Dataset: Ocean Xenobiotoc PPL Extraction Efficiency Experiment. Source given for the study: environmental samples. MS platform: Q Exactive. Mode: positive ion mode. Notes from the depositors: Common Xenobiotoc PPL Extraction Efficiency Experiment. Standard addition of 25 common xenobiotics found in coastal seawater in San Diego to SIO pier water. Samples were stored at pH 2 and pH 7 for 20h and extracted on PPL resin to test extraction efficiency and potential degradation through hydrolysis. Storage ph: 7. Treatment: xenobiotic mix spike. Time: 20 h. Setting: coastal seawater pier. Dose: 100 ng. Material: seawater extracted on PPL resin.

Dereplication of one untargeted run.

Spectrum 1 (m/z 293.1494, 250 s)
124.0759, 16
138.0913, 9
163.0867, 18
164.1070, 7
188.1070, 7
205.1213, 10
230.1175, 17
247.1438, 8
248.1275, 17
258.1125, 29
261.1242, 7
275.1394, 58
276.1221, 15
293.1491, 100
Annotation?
Ion formula C15H21N2O4+; adduct and structure open. Confidence 0.99.
Possible structures for C15H20N2O4 [M+H]+ (probability): Bripiodionen, CC(C)C1OC(=C2C(=O)C(CC(N)=O)N=C2O)C=CC1C: 18%; Epiderstatin, CC1CC(C)C(O)=NC1=CC(=O)CC1CC(=O)N=C(O)C1: 12%; CC1CC(C)C(O)=C(C(=N)CC2CC(=O)NC(=O)C2)C1=O: 3%; not listed: 67%
Fragment ions: m/z 124.0759 C7H10NO+; m/z 138.0913 C8H12NO+; m/z 163.0867 C9H11N2O+; m/z 164.1070 C10H14NO+; m/z 188.1070 C12H14NO+; m/z 230.1175 C14H16NO2+ (CH5NO2 lost); m/z 247.1438 C14H19N2O2+ (CH2O2 lost); m/z 258.1125 C15H16NO3+ (H2O + NH3 lost); m/z 261.1242 C14H17N2O3+ (CH4O lost); m/z 275.1394 C15H19N2O3+ (H2O lost); m/z 293.1491 C15H21N2O4+ precursor

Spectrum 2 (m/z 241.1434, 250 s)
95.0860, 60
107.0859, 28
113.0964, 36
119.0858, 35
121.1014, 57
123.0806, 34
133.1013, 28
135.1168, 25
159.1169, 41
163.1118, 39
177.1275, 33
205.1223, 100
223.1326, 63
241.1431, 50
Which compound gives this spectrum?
C13H21O4+; most likely C13H20O4 as [M+H]+. No structure assigned. Confidence 0.92.
Fragment ions: m/z 95.0860 C7H11+; m/z 107.0859 C8H11+; m/z 113.0964 C7H13O+; m/z 119.0858 C9H11+; m/z 123.0806 C8H11O+; m/z 135.1168 C10H15+; m/z 159.1169 C12H15+ (CH6O4 lost); m/z 163.1118 C11H15O+ (C2H6O3 lost); m/z 177.1275 C12H17O+ (CH2O2 + H2O lost); m/z 205.1223 C13H17O2+ (2 H2O lost); m/z 223.1326 C13H19O3+ (H2O lost); m/z 241.1431 C13H21O4+ precursor

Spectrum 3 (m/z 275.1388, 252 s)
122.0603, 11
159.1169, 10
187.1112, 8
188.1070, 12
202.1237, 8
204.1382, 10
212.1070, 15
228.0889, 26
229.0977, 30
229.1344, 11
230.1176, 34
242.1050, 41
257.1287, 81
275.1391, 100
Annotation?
Ion formula C15H19N2O3+; adduct and structure open. Confidence 0.99.
Fragment ions: m/z 122.0603 C7H8NO+; m/z 159.1169 C12H15+; m/z 188.1070 C12H14NO+ (C3H5NO2 lost); m/z 202.1237 C13H16NO+ (C2H3NO2 lost); m/z 204.1382 C13H18NO+ (C2HNO2 lost); m/z 212.1070 C14H14NO+ (CH5NO2 lost); m/z 228.0889 C13H12N2O2+•; m/z 229.0977 C13H13N2O2+ (C2H6O lost); m/z 229.1344 C14H17N2O+ (CH2O2 lost); m/z 230.1176 C14H16NO2+ (CH3NO lost); m/z 242.1050 C14H14N2O2+•; m/z 257.1287 C15H17N2O2+ (H2O lost); m/z 275.1391 C15H19N2O3+ precursor

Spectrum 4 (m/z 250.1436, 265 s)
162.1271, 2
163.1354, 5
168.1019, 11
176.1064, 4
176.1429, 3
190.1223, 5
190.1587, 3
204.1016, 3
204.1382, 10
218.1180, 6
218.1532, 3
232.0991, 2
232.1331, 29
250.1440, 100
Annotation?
Ion formula C14H20NO3+; adduct and structure open. Confidence 0.98.
Fragment ions: m/z 163.1354 C11H17N+•; m/z 168.1019 C9H14NO2+ (C5H6O lost); m/z 176.1429 C12H18N+ (C2H2O3 lost); m/z 190.1223 C12H16NO+ (C2H4O2 lost); m/z 204.1016 C12H14NO2+ (C2H6O lost); m/z 204.1382 C13H18NO+ (CH2O2 lost); m/z 218.1180 C13H16NO2+ (CH4O lost); m/z 232.1331 C14H18NO2+ (H2O lost); m/z 250.1440 C14H20NO3+ precursor

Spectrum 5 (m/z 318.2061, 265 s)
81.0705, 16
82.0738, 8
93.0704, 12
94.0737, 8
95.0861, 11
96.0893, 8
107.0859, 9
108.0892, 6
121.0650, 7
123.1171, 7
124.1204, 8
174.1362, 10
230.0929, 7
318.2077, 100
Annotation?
Ion formula C19H28NO3+; adduct and structure open. Confidence 0.99.
Fragment ions: m/z 81.0705 C6H9+; m/z 93.0704 C7H9+; m/z 95.0861 C7H11+; m/z 107.0859 C8H11+; m/z 121.0650 C8H9O+; m/z 123.1171 C9H15+; m/z 318.2077 C19H28NO3+ precursor

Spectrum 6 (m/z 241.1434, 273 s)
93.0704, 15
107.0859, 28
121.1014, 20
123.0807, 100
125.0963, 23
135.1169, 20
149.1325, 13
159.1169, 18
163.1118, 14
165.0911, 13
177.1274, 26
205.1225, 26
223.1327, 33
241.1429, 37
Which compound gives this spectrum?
C13H21O4+; most likely C13H20O4 as [M+H]+. No structure assigned. Confidence 0.90.
Fragment ions: m/z 93.0704 C7H9+; m/z 107.0859 C8H11+; m/z 123.0807 C8H11O+; m/z 125.0963 C8H13O+; m/z 135.1169 C10H15+; m/z 149.1325 C11H17+ (C2H4O4 lost); m/z 159.1169 C12H15+ (CH6O4 lost); m/z 163.1118 C11H15O+ (C2H6O3 lost); m/z 165.0911 C10H13O2+ (C3H8O2 lost); m/z 177.1274 C12H17O+ (CH2O2 + H2O lost); m/z 205.1225 C13H17O2+ (2 H2O lost); m/z 223.1327 C13H19O3+ (H2O lost); m/z 241.1429 C13H21O4+ precursor

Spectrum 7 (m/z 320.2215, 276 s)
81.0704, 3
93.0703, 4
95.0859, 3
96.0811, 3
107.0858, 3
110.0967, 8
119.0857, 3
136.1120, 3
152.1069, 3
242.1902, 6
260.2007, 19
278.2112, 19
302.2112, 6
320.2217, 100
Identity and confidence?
Ion formula C19H30NO3+; adduct and structure open. Confidence 1.00.
Fragment ions: m/z 81.0704 C6H9+; m/z 93.0703 C7H9+; m/z 95.0859 C7H11+; m/z 96.0811 C6H10N+; m/z 107.0858 C8H11+; m/z 110.0967 C7H12N+; m/z 119.0857 C9H11+; m/z 136.1120 C9H14N+; m/z 152.1069 C9H14NO+; m/z 242.1902 C17H24N+ (C2H6O3 lost); m/z 260.2007 C17H26NO+ (C2H4O2 lost); m/z 278.2112 C17H28NO2+ (C2H2O lost); m/z 320.2217 C19H30NO3+ precursor

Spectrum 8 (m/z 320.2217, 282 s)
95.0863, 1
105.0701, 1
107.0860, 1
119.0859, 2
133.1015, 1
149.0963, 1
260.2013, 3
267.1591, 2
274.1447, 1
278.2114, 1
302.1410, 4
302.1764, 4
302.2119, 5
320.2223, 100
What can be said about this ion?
Ion formula C19H30NO3+; adduct and structure open. Confidence 0.99.
Fragment ions: m/z 95.0863 C7H11+; m/z 105.0701 C8H9+; m/z 107.0860 C8H11+; m/z 119.0859 C9H11+; m/z 149.0963 C10H13O+; m/z 260.2013 C17H26NO+ (C2H4O2 lost); m/z 278.2114 C17H28NO2+ (C2H2O lost); m/z 302.2119 C19H28NO2+ (H2O lost); m/z 320.2223 C19H30NO3+ precursor

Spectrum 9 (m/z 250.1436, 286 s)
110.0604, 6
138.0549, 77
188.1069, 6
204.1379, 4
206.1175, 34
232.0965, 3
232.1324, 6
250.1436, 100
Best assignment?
Ion formula C14H20NO3+; adduct and structure open. Confidence 0.99.
Fragment ions: m/z 110.0604 C6H8NO+; m/z 138.0549 C7H8NO2+; m/z 188.1069 C12H14NO+ (C2H6O2 lost); m/z 204.1379 C13H18NO+ (CH2O2 lost); m/z 206.1175 C12H16NO2+ (C2H4O lost); m/z 250.1436 C14H20NO3+ precursor

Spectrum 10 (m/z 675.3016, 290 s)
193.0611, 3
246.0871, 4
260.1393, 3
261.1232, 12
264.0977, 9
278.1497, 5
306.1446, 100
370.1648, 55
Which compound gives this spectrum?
No annotation.

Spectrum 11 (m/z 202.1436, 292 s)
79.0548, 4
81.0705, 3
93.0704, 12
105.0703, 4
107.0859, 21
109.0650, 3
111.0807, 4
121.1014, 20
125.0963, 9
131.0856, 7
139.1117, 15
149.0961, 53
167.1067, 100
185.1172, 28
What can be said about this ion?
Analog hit: gamma-Octanolactone | CCCCC1CCC(=O)O1 | [M+NH4]+ | delta +42.0106 | +C2H2O. Likely C10H16O3, observed as [M+NH4]+. Treat the relationship as a lead only.
Fragment ions: m/z 79.0548 C6H7+; m/z 81.0705 C6H9+; m/z 107.0859 C8H11+ (C2H9NO3 lost); m/z 109.0650 C7H9O+ (C3H11NO2 lost); m/z 111.0807 C7H11O+ (C3H9NO2 lost); m/z 125.0963 C8H13O+ (C2H7NO2 lost); m/z 139.1117 C9H15O+ (CH5NO2 lost); m/z 149.0961 C10H13O+ (2 H2O + NH3 lost); m/z 167.1067 C10H15O2+ (H2O + NH3 lost); m/z 185.1172 C10H17O3+ (NH3 lost)

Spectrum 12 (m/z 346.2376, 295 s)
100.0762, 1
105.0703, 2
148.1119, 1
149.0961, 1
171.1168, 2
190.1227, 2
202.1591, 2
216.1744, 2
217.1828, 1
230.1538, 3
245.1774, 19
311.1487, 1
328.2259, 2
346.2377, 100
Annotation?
Ion formula C21H32NO3+; adduct and structure open. Confidence 0.99.
Possible structures for C21H31NO3 [M+H]+ (probability): C=C1C2CCC3(C1O)C1CC4C5(C)CCC(O)C4(C1N(C)C5)C3C2O: 11%; not listed: 89%
Fragment ions: m/z 100.0762 C5H10NO+; m/z 105.0703 C8H9+; m/z 148.1119 C10H14N+; m/z 149.0961 C10H13O+; m/z 171.1168 C13H15+; m/z 190.1227 C12H16NO+; m/z 202.1591 C14H20N+; m/z 216.1744 C15H22N+; m/z 230.1538 C15H20NO+; m/z 245.1774 C16H23NO+•; m/z 346.2377 C21H32NO3+ precursor

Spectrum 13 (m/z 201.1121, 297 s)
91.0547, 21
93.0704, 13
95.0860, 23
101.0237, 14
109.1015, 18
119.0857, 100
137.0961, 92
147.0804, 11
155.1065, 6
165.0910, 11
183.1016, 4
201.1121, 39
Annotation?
Ion formula C10H17O4+; adduct and structure open. Confidence 1.00.
Fragment ions: m/z 91.0547 C7H7+; m/z 93.0704 C7H9+; m/z 95.0860 C7H11+; m/z 101.0237 C4H5O3+; m/z 109.1015 C8H13+ (C2H4O4 lost); m/z 119.0857 C9H11+ (CH6O4 lost); m/z 137.0961 C9H13O+ (CH2O2 + H2O lost); m/z 147.0804 C10H11O+ (3 H2O lost); m/z 155.1065 C9H15O2+ (CH2O2 lost); m/z 165.0910 C10H13O2+ (2 H2O lost); m/z 183.1016 C10H15O3+ (H2O lost); m/z 201.1121 C10H17O4+ precursor

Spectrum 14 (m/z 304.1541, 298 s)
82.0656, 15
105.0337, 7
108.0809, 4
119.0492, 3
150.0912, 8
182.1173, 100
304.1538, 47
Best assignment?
Neutral formula C17H21NO4 ([M+H]+); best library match Cocaine, SMILES C1(OC(=O)c2ccccc2)CC2CCC(C1C(=O)OC)N2C. Compound class: Benzenoids > Benzene and substituted derivatives.
Fragment ions: m/z 82.0656 C5H8N+; m/z 105.0337 C7H5O+ benzoyl; m/z 108.0809 C7H10N+; m/z 119.0492 C8H7O+; m/z 150.0912 C9H12NO+; m/z 182.1173 C10H16NO2+; m/z 304.1538 C17H22NO4+ precursor

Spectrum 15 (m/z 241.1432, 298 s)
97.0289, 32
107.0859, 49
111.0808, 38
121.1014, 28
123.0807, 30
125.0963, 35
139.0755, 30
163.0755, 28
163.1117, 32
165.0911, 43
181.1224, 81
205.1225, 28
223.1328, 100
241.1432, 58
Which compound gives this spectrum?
Ion formula C13H21O4+; adduct and structure open. May be an in-source fragment. Confidence 1.00.
Fragment ions: m/z 97.0289 C5H5O2+; m/z 107.0859 C8H11+; m/z 111.0808 C7H11O+; m/z 123.0807 C8H11O+; m/z 125.0963 C8H13O+; m/z 139.0755 C8H11O2+; m/z 163.0755 C10H11O2+ (C3H10O2 lost); m/z 163.1117 C11H15O+ (C2H6O3 lost); m/z 165.0911 C10H13O2+ (C3H8O2 lost); m/z 181.1224 C11H17O2+ (C2H4O2 lost); m/z 205.1225 C13H17O2+ (2 H2O lost); m/z 223.1328 C13H19O3+ (H2O lost); m/z 241.1432 C13H21O4+ precursor

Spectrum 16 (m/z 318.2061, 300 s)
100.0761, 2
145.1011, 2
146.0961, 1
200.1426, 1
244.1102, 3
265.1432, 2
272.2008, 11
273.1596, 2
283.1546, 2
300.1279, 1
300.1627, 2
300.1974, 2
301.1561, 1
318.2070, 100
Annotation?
Ion formula C19H28NO3+; adduct and structure open. Confidence 0.99.
Fragment ions: m/z 100.0761 C5H10NO+; m/z 145.1011 C11H13+; m/z 146.0961 C10H12N+; m/z 244.1102 C15H16O3+•; m/z 272.2008 C18H26NO+ (CH2O2 lost); m/z 300.1974 C19H26NO2+ (H2O lost); m/z 318.2070 C19H28NO3+ precursor

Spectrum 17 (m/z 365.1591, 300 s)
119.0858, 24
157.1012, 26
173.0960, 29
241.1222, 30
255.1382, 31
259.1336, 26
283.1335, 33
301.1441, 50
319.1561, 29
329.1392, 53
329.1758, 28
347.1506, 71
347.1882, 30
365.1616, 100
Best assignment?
C19H25O7+; most likely C19H24O7 as [M+H]+. No structure assigned. Confidence 0.86.
Fragment ions: m/z 119.0858 C9H11+; m/z 157.1012 C12H13+; m/z 173.0960 C12H13O+; m/z 241.1222 C16H17O2+; m/z 255.1382 C17H19O2+; m/z 259.1336 C16H19O3+; m/z 283.1335 C18H19O3+ (CH6O4 lost); m/z 301.1441 C18H21O4+ (CH2O2 + H2O lost); m/z 329.1392 C19H21O5+ (2 H2O lost); m/z 347.1506 C19H23O6+ (H2O lost); m/z 365.1616 C19H25O7+ precursor

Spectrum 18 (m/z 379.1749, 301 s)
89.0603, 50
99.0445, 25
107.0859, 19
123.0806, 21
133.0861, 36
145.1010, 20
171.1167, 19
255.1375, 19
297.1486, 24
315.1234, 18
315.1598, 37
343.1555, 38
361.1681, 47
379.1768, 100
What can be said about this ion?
C20H27O7+; most likely C20H26O7 as [M+H]+. No structure assigned. Confidence 0.93.
Fragment ions: m/z 89.0603 C4H9O2+; m/z 99.0445 C5H7O2+; m/z 107.0859 C8H11+; m/z 123.0806 C8H11O+; m/z 145.1010 C11H13+; m/z 171.1167 C13H15+; m/z 297.1486 C19H21O3+ (CH6O4 lost); m/z 315.1234 C18H19O5+ (C2H8O2 lost); m/z 315.1598 C19H23O4+ (CH2O2 + H2O lost); m/z 343.1555 C20H23O5+ (2 H2O lost); m/z 379.1768 C20H27O7+ precursor

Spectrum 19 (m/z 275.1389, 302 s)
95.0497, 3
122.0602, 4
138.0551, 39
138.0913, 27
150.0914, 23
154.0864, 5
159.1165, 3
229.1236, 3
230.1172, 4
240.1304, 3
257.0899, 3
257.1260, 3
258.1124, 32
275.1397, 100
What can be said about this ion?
C15H19N2O3+; most likely C15H18N2O3 as [M+H]+. No structure assigned. Confidence 0.94.
Fragment ions: m/z 95.0497 C6H7O+; m/z 122.0602 C7H8NO+; m/z 138.0551 C7H8NO2+; m/z 138.0913 C8H12NO+; m/z 150.0914 C9H12NO+; m/z 154.0864 C8H12NO2+; m/z 159.1165 C12H15+; m/z 230.1172 C14H16NO2+ (CH3NO lost); m/z 258.1124 C15H16NO3+ (NH3 lost); m/z 275.1397 C15H19N2O3+ precursor

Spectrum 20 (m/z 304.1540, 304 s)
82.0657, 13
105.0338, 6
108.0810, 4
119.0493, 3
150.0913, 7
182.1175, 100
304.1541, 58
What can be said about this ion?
C17H21NO4, seen as [M+H]+. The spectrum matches Cocaine, COC(=O)C1C(OC(=O)c2ccccc2)CC2CCC1N2C (MSI level 2). Belongs to Benzenoids > Benzene and substituted derivatives.
Fragment ions: m/z 82.0657 C5H8N+; m/z 105.0338 C7H5O+ benzoyl; m/z 108.0810 C7H10N+; m/z 119.0493 C8H7O+; m/z 150.0913 C9H12NO+; m/z 182.1175 C10H16NO2+; m/z 304.1541 C17H22NO4+ precursor

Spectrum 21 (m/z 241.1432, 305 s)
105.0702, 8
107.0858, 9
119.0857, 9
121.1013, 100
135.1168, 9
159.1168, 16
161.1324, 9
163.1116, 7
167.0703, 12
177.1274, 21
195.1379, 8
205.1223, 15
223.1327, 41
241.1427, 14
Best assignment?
Ion formula C13H21O4+; adduct and structure open. May be an in-source fragment. Confidence 1.00.
Fragment ions: m/z 105.0702 C8H9+; m/z 107.0858 C8H11+; m/z 119.0857 C9H11+; m/z 135.1168 C10H15+; m/z 159.1168 C12H15+ (CH6O4 lost); m/z 161.1324 C12H17+ (CH4O4 lost); m/z 163.1116 C11H15O+ (C2H6O3 lost); m/z 167.0703 C9H11O3+ (C4H10O lost); m/z 177.1274 C12H17O+ (CH2O2 + H2O lost); m/z 195.1379 C12H19O2+ (CH2O2 lost); m/z 205.1223 C13H17O2+ (2 H2O lost); m/z 223.1327 C13H19O3+ (H2O lost); m/z 241.1427 C13H21O4+ precursor

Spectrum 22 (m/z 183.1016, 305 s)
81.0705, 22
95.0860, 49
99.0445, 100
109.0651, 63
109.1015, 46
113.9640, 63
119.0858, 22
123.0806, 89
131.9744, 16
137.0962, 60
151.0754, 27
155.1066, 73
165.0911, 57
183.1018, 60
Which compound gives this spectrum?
Ion formula C10H15O3+; adduct and structure open. Confidence 0.99.
Fragment ions: m/z 81.0705 C6H9+; m/z 95.0860 C7H11+ (C3H4O3 lost); m/z 99.0445 C5H7O2+ (C5H8O lost); m/z 109.0651 C7H9O+ (C3H6O2 lost); m/z 109.1015 C8H13+ (C2H2O3 lost); m/z 119.0858 C9H11+ (CH2O2 + H2O lost); m/z 123.0806 C8H11O+ (C2H4O2 lost); m/z 137.0962 C9H13O+ (CH2O2 lost); m/z 151.0754 C9H11O2+ (CH4O lost); m/z 155.1066 C9H15O2+ (CO lost); m/z 165.0911 C10H13O2+ (H2O lost); m/z 183.1018 C10H15O3+ precursor

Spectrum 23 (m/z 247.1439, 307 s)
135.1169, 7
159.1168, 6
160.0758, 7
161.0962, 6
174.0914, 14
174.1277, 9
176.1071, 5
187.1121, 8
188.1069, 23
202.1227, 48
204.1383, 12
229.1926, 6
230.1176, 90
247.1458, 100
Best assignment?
Ion formula C14H19N2O2+; adduct and structure open. Confidence 0.97.
Fragment ions: m/z 135.1169 C10H15+; m/z 159.1168 C12H15+ (C2H4N2O2 lost); m/z 160.0758 C10H10NO+ (C4H9NO lost); m/z 161.0962 C11H13O+ (C3H6N2O lost); m/z 174.0914 C11H12NO+ (C3H7NO lost); m/z 174.1277 C12H16N+ (C2H3NO2 lost); m/z 176.1071 C11H14NO+ (C3H5NO lost); m/z 187.1121 C13H15O+ (CH4N2O lost); m/z 188.1069 C12H14NO+ (C2H5NO lost); m/z 202.1227 C13H16NO+ (CH3NO lost); m/z 204.1383 C13H18NO+ (HNCO lost); m/z 230.1176 C14H16NO2+ (NH3 lost); m/z 247.1458 C14H19N2O2+ precursor

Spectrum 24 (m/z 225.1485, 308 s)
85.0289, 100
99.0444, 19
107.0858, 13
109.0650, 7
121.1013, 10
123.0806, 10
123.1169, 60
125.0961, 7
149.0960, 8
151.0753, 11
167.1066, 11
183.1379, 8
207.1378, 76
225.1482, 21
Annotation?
Ion formula C13H21O3+; adduct and structure open. Confidence 1.00.
Fragment ions: m/z 85.0289 C4H5O2+; m/z 99.0444 C5H7O2+; m/z 107.0858 C8H11+; m/z 109.0650 C7H9O+; m/z 123.0806 C8H11O+; m/z 123.1169 C9H15+; m/z 125.0961 C8H13O+; m/z 149.0960 C10H13O+ (C3H8O2 lost); m/z 151.0753 C9H11O2+ (C4H10O lost); m/z 167.1066 C10H15O2+ (C3H6O lost); m/z 183.1379 C11H19O2+ (C2H2O lost); m/z 207.1378 C13H19O2+ (H2O lost); m/z 225.1482 C13H21O3+ precursor

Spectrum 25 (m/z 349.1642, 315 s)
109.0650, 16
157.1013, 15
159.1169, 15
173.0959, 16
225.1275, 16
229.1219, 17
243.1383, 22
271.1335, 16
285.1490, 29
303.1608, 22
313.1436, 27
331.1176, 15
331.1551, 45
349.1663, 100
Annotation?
C19H25O6+; most likely C19H24O6 as [M+H]+. No structure assigned. Confidence 0.86.
Fragment ions: m/z 109.0650 C7H9O+; m/z 157.1013 C12H13+; m/z 159.1169 C12H15+; m/z 173.0959 C12H13O+; m/z 225.1275 C16H17O+; m/z 243.1383 C16H19O2+; m/z 271.1335 C17H19O3+ (C2H6O3 lost); m/z 285.1490 C18H21O3+ (CH2O2 + H2O lost); m/z 303.1608 C18H23O4+ (CH2O2 lost); m/z 313.1436 C19H21O4+ (2 H2O lost); m/z 331.1551 C19H23O5+ (H2O lost); m/z 349.1663 C19H25O6+ precursor

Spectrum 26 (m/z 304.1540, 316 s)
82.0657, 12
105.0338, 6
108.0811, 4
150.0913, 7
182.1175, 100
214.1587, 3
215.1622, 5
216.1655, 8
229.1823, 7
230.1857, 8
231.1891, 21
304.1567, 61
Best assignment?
C17H22NO4+; most likely C17H21NO4 as [M+H]+. No structure assigned. Class: Benzene and substituted derivatives. Confidence 1.00.
Possible structures for C17H21NO4 [M+H]+ (probability): Cocaine, COC(=O)C1C(OC(=O)c2ccccc2)CC2CCC1N2C: 14%; not listed: 86%
Fragment ions: m/z 82.0657 C5H8N+; m/z 105.0338 C7H5O+; m/z 150.0913 C9H12NO+; m/z 182.1175 C10H16NO2+; m/z 304.1567 C17H22NO4+ precursor

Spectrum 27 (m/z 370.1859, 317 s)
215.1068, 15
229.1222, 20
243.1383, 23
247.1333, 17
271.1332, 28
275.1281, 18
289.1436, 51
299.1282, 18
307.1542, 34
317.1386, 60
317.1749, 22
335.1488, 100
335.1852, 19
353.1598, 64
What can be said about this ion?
C18H28NO7+; most likely C18H24O7 as [M+NH4]+. No structure assigned. Confidence 0.98.
Fragment ions: m/z 229.1222 C15H17O2+; m/z 243.1383 C16H19O2+; m/z 247.1333 C15H19O3+; m/z 271.1332 C17H19O3+ (CH9NO4 lost); m/z 275.1281 C16H19O4+ (C2H9NO3 lost); m/z 289.1436 C17H21O4+ (CH7NO3 lost); m/z 299.1282 C18H19O4+ (H9NO3 lost); m/z 307.1542 C17H23O5+ (CH5NO2 lost); m/z 317.1386 C18H21O5+ (2 H2O + NH3 lost); m/z 335.1488 C18H23O6+ (H2O + NH3 lost); m/z 353.1598 C18H25O7+ (NH3 lost)

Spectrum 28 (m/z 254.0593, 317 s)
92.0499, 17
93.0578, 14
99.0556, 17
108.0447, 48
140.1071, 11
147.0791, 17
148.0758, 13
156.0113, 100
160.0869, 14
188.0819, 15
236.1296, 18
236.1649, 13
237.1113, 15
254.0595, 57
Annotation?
C10H12N3O3S+; most likely C10H11N3O3S as [M+H]+. No structure assigned. Class: Benzene and substituted derivatives. Confidence 0.99.
Fragment ions: m/z 92.0499 C6H6N+; m/z 93.0578 C6H7N+•; m/z 99.0556 C4H7N2O+; m/z 108.0447 C6H6NO+; m/z 147.0791 C8H9N3+•; m/z 148.0758 C9H10NO+; m/z 156.0113 C6H6NO2S+ (C4H6N2O lost); m/z 160.0869 C9H10N3+ (CH2O3S lost); m/z 188.0819 C10H10N3O+ (H2O2S lost); m/z 254.0595 C10H12N3O3S+ precursor

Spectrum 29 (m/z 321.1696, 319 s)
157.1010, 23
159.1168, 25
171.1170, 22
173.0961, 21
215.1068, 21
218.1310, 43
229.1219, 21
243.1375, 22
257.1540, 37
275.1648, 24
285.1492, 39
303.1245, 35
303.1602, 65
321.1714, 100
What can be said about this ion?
Ion formula C18H25O5+; adduct and structure open. Confidence 0.99.
Fragment ions: m/z 157.1010 C12H13+; m/z 159.1168 C12H15+; m/z 171.1170 C13H15+; m/z 173.0961 C12H13O+; m/z 215.1068 C14H15O2+; m/z 218.1310 C14H18O2+•; m/z 257.1540 C17H21O2+ (CH2O2 + H2O lost); m/z 275.1648 C17H23O3+ (CH2O2 lost); m/z 285.1492 C18H21O3+ (2 H2O lost); m/z 303.1602 C18H23O4+ (H2O lost); m/z 321.1714 C18H25O5+ precursor

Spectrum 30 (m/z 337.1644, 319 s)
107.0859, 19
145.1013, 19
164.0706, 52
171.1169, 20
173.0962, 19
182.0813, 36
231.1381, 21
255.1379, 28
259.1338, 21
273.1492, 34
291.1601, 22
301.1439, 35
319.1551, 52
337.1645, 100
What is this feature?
C18H25O6+; most likely C18H24O6 as [M+H]+. No structure assigned. Confidence 0.91.
Fragment ions: m/z 107.0859 C8H11+; m/z 145.1013 C11H13+; m/z 171.1169 C13H15+; m/z 173.0962 C12H13O+; m/z 231.1381 C15H19O2+; m/z 255.1379 C17H19O2+ (CH6O4 lost); m/z 259.1338 C16H19O3+ (C2H6O3 lost); m/z 273.1492 C17H21O3+ (CH2O2 + H2O lost); m/z 291.1601 C17H23O4+ (CH2O2 lost); m/z 301.1439 C18H21O4+ (2 H2O lost); m/z 319.1551 C18H23O5+ (H2O lost); m/z 337.1645 C18H25O6+ precursor

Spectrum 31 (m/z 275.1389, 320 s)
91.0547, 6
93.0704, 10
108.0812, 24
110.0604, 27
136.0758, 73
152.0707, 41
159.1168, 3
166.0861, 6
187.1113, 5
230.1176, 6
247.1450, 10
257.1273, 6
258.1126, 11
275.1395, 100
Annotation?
C15H19N2O3+; most likely C15H18N2O3 as [M+H]+. No structure assigned. Confidence 0.96.
Fragment ions: m/z 91.0547 C7H7+; m/z 93.0704 C7H9+; m/z 108.0812 C7H10N+; m/z 110.0604 C6H8NO+; m/z 136.0758 C8H10NO+; m/z 152.0707 C8H10NO2+; m/z 159.1168 C12H15+; m/z 166.0861 C9H12NO2+; m/z 187.1113 C13H15O+ (C2H4N2O2 lost); m/z 230.1176 C14H16NO2+ (CH3NO lost); m/z 247.1450 C14H19N2O2+ (CO lost); m/z 258.1126 C15H16NO3+ (NH3 lost); m/z 275.1395 C15H19N2O3+ precursor

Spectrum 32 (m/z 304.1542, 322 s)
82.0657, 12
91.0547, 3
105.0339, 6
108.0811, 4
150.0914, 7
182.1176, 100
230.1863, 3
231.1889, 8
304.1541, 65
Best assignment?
Level 3: C17H21NO4 | [M+H]+ | Cocaine or isomer | O=C(OC)C1C(OC(=O)c2ccccc2)CC2CCC1N2C. Belongs to Benzenoids > Benzene and substituted derivatives.
Fragment ions: m/z 82.0657 C5H8N+; m/z 91.0547 C7H7+; m/z 105.0339 C7H5O+; m/z 108.0811 C7H10N+; m/z 150.0914 C9H12NO+; m/z 182.1176 C10H16NO2+; m/z 304.1541 C17H22NO4+ precursor

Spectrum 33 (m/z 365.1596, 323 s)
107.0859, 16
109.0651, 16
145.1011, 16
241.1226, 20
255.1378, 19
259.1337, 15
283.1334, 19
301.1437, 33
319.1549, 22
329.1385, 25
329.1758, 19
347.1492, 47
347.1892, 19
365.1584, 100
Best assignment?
Ion formula C19H25O7+; adduct and structure open. Confidence 1.00.
Fragment ions: m/z 107.0859 C8H11+; m/z 109.0651 C7H9O+; m/z 145.1011 C11H13+; m/z 241.1226 C16H17O2+; m/z 255.1378 C17H19O2+; m/z 259.1337 C16H19O3+; m/z 283.1334 C18H19O3+ (CH6O4 lost); m/z 301.1437 C18H21O4+ (CH2O2 + H2O lost); m/z 319.1549 C18H23O5+ (CH2O2 lost); m/z 329.1385 C19H21O5+ (2 H2O lost); m/z 347.1492 C19H23O6+ (H2O lost); m/z 365.1584 C19H25O7+ precursor
